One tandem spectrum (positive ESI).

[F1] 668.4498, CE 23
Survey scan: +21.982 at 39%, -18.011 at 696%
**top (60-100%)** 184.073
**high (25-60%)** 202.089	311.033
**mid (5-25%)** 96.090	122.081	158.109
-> The ion is C33H67NO10P+. This ion alone may not settle the call. Estimated probability 0.95. It comes off at 5.3 min.
Fragment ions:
184.073 C5H15NO4P+
122.081 C4H12NO3+

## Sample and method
Sample origin: Homo sapiens
MS platform: Thermo Orbitrap Exploris 240
Material: cultured fibroblast cells
Time: 24 hours post infection
Strain: HFF-hTERT fibroblasts
Treatment: mock infection
Sample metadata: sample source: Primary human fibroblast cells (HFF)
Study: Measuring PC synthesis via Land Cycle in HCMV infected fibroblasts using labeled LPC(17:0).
